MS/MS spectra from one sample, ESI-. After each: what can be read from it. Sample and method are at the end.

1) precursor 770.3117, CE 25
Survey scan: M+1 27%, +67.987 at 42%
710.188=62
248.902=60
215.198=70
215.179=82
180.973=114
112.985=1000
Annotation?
Unassigned. Observed at 1.9 min.

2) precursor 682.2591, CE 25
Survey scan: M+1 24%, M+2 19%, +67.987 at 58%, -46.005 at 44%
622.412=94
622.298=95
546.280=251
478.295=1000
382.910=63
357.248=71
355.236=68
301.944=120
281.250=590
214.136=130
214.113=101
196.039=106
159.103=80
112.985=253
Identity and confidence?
Formula only (level 4): ion C30H39ClF2N7O7-; adduct uncertain. Observed at 2.1 min.
Peak formulas, by exact mass: m/z 159.103 C8H15O3- | m/z 214.136 C13H16N3- | m/z 281.250 C18H33O2- | m/z 355.236 C17H31N4O4-

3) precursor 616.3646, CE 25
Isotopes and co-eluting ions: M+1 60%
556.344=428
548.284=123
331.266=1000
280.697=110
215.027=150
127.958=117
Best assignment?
Level 3: LPC 22:4 | C30H54NO7P | [M+HCOO]-. Observed at 1.9 min.
Peak formulas, by exact mass: m/z 331.266 C22H35O2- | m/z 556.344 C29H51NO7P- (C2H4O2 lost)

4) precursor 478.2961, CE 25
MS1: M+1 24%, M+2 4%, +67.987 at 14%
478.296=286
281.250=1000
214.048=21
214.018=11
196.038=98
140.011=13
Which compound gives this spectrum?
Lipid: LPE 18:1 (C23H46NO7P, [M-H]-). Observed at 2.1 min.
Peak formulas, by exact mass: m/z 196.038 C5H11NO5P- | m/z 281.250 C18H33O2- (C5H12NO5P lost) | m/z 478.296 C23H45NO7P- (precursor)

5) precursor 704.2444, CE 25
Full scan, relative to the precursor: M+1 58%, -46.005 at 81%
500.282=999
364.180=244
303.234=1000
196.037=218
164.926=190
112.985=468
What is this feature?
Unassigned. Observed at 1.6 min.

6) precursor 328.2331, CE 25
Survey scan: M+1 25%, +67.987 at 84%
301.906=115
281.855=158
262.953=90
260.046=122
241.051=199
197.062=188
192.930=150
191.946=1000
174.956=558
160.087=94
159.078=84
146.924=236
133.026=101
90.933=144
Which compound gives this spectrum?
No annotation. Observed at 2.7 min.

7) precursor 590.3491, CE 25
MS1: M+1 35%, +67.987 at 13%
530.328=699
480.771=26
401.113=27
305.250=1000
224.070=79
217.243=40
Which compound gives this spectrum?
Level 3: LPC 20:3 | C28H52NO7P | [M+HCOO]-. The chain is known only by its carbons and double bonds. Observed at 1.8 min.
Peak formulas, by exact mass: m/z 224.070 C7H15NO5P- | m/z 305.250 C20H33O2- | m/z 530.328 C27H49NO7P- (C2H4O2 lost)

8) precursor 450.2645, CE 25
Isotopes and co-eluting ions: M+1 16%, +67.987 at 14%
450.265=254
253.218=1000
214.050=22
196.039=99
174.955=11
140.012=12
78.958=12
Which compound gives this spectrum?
LPE 16:1, C21H42NO7P, [M-H]-; lysophosphatidylethanolamine by its class-specific fragments. Observed at 1.6 min.
Peak formulas, by exact mass: m/z 196.039 C5H11NO5P- | m/z 253.218 C16H29O2- (C5H12NO5P lost) | m/z 450.265 C21H41NO7P- (precursor)

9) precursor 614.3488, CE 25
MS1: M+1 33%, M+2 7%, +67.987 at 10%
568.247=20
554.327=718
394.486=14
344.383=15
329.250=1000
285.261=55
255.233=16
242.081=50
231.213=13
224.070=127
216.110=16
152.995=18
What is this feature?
lysophosphatidylcholine; LPC 22:5; C30H52NO7P; [M+HCOO]-. Double-bond position and branching are not determined. Observed at 1.6 min.
Peak formulas, by exact mass: m/z 224.070 C7H15NO5P- | m/z 242.081 C7H17NO6P- | m/z 285.261 C21H33- | m/z 329.250 C22H33O2- | m/z 554.327 C29H49NO7P- (C2H4O2 lost)

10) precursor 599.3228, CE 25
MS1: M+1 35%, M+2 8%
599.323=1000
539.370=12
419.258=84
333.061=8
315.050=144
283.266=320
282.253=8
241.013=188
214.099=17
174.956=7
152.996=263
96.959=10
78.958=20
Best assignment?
Lipid: LPI 18:0 (C27H53O12P, [M-H]-). Observed at 2.1 min.
Peak formulas, by exact mass: m/z 78.958 O3P- | m/z 152.996 C3H6O5P- | m/z 241.013 C6H10O8P- | m/z 283.266 C18H35O2- | m/z 315.050 C9H16O10P- | m/z 419.258 C21H40O6P- (C6H12O6 lost) | m/z 599.323 C27H52O12P- (precursor)

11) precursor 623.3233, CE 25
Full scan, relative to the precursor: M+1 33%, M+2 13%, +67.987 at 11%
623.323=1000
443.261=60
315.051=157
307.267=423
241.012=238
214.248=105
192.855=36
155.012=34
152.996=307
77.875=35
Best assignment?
lysophosphatidylinositol; LPI 20:2; C29H53O12P; [M-H]-. Observed at 1.7 min.
Peak formulas, by exact mass: m/z 152.996 C3H6O5P- | m/z 155.012 C3H8O5P- | m/z 241.012 C6H10O8P- | m/z 623.323 C29H52O12P- (precursor)

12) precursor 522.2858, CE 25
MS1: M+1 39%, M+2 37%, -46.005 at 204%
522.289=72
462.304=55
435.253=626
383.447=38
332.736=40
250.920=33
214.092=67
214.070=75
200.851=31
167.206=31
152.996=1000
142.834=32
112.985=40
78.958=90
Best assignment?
Composition C24H45NO9P-; not identified further. Likely class: Glycerophospholipids. Estimated probability 1.00. Observed at 1.7 min.
Peak formulas, by exact mass: m/z 78.958 O3P- | m/z 152.996 C3H6O5P- | m/z 435.253 C21H40O7P- (C3H5NO2 lost) | m/z 522.289 C24H45NO9P- (precursor)

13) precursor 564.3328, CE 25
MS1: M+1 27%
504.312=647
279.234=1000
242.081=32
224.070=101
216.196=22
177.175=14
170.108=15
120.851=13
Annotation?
Lipid: LPC 18:2 (C26H50NO7P, [M+HCOO]-). Observed at 1.6 min.
Peak formulas, by exact mass: m/z 224.070 C7H15NO5P- | m/z 279.234 C18H31O2- | m/z 504.312 C25H47NO7P- (C2H4O2 lost)

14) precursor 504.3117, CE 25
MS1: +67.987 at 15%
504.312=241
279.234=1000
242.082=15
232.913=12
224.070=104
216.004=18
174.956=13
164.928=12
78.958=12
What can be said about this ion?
Likely formula C25H48NO7P ([M-H]-, ion C25H47NO7P-). Likely class: Glycerophospholipids. Estimated probability 0.99. Observed at 1.6 min.
Peak formulas, by exact mass: m/z 224.070 C7H15NO5P- | m/z 279.234 C18H31O2- | m/z 504.312 C25H47NO7P- (precursor)
Chance of each structure for C25H48NO7P [M-H]-: CCCCCC=CCC=CCCCCCCCC(=O)OCC(O)COP(=O)(O)OCCN(C)C (in silico) 0.13 | CCCCCC=CCC=CCCCCCCCC(=O)OC(CO)COP(=O)(O)OCCN(C)C 0.13 | other 0.74

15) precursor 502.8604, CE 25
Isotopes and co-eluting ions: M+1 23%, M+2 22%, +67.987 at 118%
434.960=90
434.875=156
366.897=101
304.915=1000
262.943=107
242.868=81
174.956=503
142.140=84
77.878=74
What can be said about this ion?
No confident match or formula. Observed at 2.5 min.

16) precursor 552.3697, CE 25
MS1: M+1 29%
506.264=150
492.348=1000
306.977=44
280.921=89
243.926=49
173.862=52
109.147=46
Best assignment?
Composition C27H55NO8P-; not identified further. Estimated probability 0.98. Observed at 2.4 min.
Peak formulas, by exact mass: m/z 492.348 C25H51NO6P- (C2H4O2 lost)

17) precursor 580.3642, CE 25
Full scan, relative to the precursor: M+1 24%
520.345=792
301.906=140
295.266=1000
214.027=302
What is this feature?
Composition C28H55NO9P-; not identified further. Likely class: Glycerophospholipids. Estimated probability 0.97. Observed at 2.3 min.
Peak formulas, by exact mass: m/z 214.027 C8H9NO4P- | m/z 295.266 C19H35O2-

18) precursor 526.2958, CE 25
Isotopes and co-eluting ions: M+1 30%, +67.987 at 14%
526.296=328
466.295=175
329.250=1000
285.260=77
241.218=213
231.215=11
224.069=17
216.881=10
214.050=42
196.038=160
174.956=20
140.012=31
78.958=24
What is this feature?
LPE 22:5, C27H46NO7P, [M-H]-; lysophosphatidylethanolamine by its class-specific fragments. Observed at 1.6 min.
Peak formulas, by exact mass: m/z 196.038 C5H11NO5P- | m/z 214.050 C5H13NO6P- | m/z 241.218 C15H29O2- | m/z 285.260 C21H33- | m/z 329.250 C22H33O2- (C5H12NO5P lost) | m/z 526.296 C27H45NO7P- (precursor)

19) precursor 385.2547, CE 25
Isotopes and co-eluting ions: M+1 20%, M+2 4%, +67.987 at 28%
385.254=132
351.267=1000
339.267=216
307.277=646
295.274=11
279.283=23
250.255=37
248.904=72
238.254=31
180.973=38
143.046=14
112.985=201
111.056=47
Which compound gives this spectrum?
Composition C20H37N2O3S-; not identified further. Likely class: Carboxylic acids and derivatives. Estimated probability 0.97. Observed at 2.7 min.
Peak formulas, by exact mass: m/z 307.277 C19H35N2O- (CH2O2S lost) | m/z 339.267 C19H35N2O3- (CH2S lost) | m/z 351.267 C20H35N2O3- (H2S lost) | m/z 385.254 C20H37N2O3S- (precursor)

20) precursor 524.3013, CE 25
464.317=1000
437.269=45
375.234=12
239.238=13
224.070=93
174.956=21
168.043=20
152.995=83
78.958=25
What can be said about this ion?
Composition C24H47NO9P-; not identified further. Likely class: Glycerophospholipids. Estimated probability 1.00. Observed at 2.1 min.
Peak formulas, by exact mass: m/z 152.995 C3H6O5P- | m/z 224.070 C7H15NO5P- | m/z 437.269 C21H42O7P- (C3H5NO2 lost)

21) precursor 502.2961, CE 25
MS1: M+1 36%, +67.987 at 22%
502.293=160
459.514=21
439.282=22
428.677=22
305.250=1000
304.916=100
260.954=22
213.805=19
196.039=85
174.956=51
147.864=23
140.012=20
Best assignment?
Level 3: LPE 20:3 | C25H46NO7P | [M-H]-. Double-bond position and branching are not determined. Observed at 1.9 min.
Peak formulas, by exact mass: m/z 196.039 C5H11NO5P- | m/z 305.250 C20H33O2- (C5H12NO5P lost) | m/z 502.293 C25H45NO7P- (precursor)

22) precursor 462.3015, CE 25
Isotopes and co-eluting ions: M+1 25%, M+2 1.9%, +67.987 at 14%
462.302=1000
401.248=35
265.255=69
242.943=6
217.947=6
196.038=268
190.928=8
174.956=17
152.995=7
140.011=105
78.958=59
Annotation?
Composition C23H45NO6P-; not identified further. Likely class: Glycerophospholipids. Estimated probability 0.99. Observed at 2.3 min.
Peak formulas, by exact mass: m/z 140.011 C2H7NO4P- | m/z 196.038 C5H11NO5P- | m/z 265.255 C18H33O- (C5H12NO5P lost) | m/z 401.248 C21H38O5P- (C2H7NO lost) | m/z 462.302 C23H45NO6P- (precursor)

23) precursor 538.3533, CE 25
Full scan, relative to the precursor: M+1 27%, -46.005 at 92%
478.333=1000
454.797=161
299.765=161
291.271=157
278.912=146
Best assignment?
Composition C26H53NO8P-; not identified further. Estimated probability 0.93. Observed at 2.4 min.
Peak formulas, by exact mass: m/z 291.271 C20H35O- | m/z 478.333 C24H49NO6P- (C2H4O2 lost)

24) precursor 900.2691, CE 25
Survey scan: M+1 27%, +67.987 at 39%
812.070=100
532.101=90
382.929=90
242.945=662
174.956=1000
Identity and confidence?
No confident match or formula. Observed at 2.0 min.

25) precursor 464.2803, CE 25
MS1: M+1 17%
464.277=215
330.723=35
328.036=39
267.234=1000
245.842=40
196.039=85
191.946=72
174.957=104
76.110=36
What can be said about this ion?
LPE 17:1, C22H44NO7P, [M-H]-; lysophosphatidylethanolamine by its class-specific fragments. Observed at 1.7 min.
Peak formulas, by exact mass: m/z 196.039 C5H11NO5P- | m/z 267.234 C17H31O2- (C5H12NO5P lost) | m/z 464.277 C22H43NO7P- (precursor)

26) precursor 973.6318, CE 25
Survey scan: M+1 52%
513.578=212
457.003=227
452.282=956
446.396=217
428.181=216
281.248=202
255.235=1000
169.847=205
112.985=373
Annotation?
Unassigned. Observed at 2.0 min.

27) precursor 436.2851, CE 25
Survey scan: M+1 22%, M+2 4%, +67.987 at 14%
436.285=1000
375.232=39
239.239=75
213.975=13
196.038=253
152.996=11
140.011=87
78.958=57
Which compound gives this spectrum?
Composition C21H43NO6P-; not identified further. Likely class: Glycerophospholipids. Estimated probability 1.00. Observed at 2.3 min.
Peak formulas, by exact mass: m/z 140.011 C2H7NO4P- | m/z 152.996 C3H6O5P- | m/z 196.038 C5H11NO5P- | m/z 239.239 C16H31O- (C5H12NO5P lost) | m/z 375.232 C19H36O5P- (C2H7NO lost) | m/z 436.285 C21H43NO6P- (precursor)

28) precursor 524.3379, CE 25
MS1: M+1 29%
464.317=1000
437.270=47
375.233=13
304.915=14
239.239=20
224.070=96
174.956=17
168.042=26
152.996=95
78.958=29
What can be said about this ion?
Composition C25H51NO8P-; not identified further. Likely class: Glycerophospholipids. Estimated probability 1.00. Observed at 2.1 min.
Peak formulas, by exact mass: m/z 152.996 C3H6O5P- | m/z 224.070 C7H15NO5P- | m/z 437.270 C21H42O7P- (C4H9NO lost) | m/z 464.317 C23H47NO6P- (C2H4O2 lost)

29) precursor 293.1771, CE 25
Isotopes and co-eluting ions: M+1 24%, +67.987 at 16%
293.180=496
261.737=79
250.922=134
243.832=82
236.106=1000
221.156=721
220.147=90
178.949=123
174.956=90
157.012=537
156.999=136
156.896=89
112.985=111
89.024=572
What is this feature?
Likely formula C17H26O4 ([M-H]-, ion C17H25O4-). Estimated probability 0.95. Observed at 2.2 min.
Peak formulas, by exact mass: m/z 221.156 C14H21O2- (C3H4O2 lost) | m/z 236.106 C13H16O4-• | m/z 293.180 C17H25O4- (precursor)

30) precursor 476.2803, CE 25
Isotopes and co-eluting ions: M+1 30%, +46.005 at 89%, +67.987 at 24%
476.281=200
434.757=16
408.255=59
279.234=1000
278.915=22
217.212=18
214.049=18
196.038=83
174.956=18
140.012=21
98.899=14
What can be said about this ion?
Level 3: LPE 18:2 | C23H44NO7P | [M-H]-. Observed at 1.6 min.
Peak formulas, by exact mass: m/z 196.038 C5H11NO5P- | m/z 279.234 C18H31O2- (C5H12NO5P lost) | m/z 476.281 C23H43NO7P- (precursor)

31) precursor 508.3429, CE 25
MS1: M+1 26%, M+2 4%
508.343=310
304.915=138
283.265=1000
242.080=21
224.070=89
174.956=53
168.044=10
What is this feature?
Composition C25H51NO7P-; not identified further. Estimated probability 1.00. Observed at 2.7 min.
Peak formulas, by exact mass: m/z 224.070 C7H15NO5P- | m/z 283.265 C18H35O2- | m/z 508.343 C25H51NO7P- (precursor)

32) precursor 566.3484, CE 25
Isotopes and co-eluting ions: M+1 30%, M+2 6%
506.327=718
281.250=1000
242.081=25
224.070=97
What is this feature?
Likely formula C26H52NO7P ([M+HCOO]-, ion C27H53NO9P-). Estimated probability 0.99. Observed at 2.0 min.
Peak formulas, by exact mass: m/z 224.070 C7H15NO5P- | m/z 281.250 C18H33O2- | m/z 506.327 C25H49NO7P- (C2H4O2 lost)

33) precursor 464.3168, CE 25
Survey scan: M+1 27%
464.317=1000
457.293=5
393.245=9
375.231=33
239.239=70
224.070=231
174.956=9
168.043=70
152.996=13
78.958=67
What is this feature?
Composition C23H47NO6P-; not identified further. Estimated probability 0.99. Observed at 2.1 min.
Peak formulas, by exact mass: m/z 152.996 C3H6O5P- | m/z 168.043 C4H11NO4P- | m/z 224.070 C7H15NO5P- | m/z 239.239 C16H31O- | m/z 375.231 C19H36O5P- (C4H11NO lost) | m/z 464.317 C23H47NO6P- (precursor)

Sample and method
Species: Homo sapiens
Mass spectrometer: ABI Sciex 6600 TripleTOF
Material: Cultured cells
Strain: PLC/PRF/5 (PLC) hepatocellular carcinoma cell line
Genotype: wild type
Run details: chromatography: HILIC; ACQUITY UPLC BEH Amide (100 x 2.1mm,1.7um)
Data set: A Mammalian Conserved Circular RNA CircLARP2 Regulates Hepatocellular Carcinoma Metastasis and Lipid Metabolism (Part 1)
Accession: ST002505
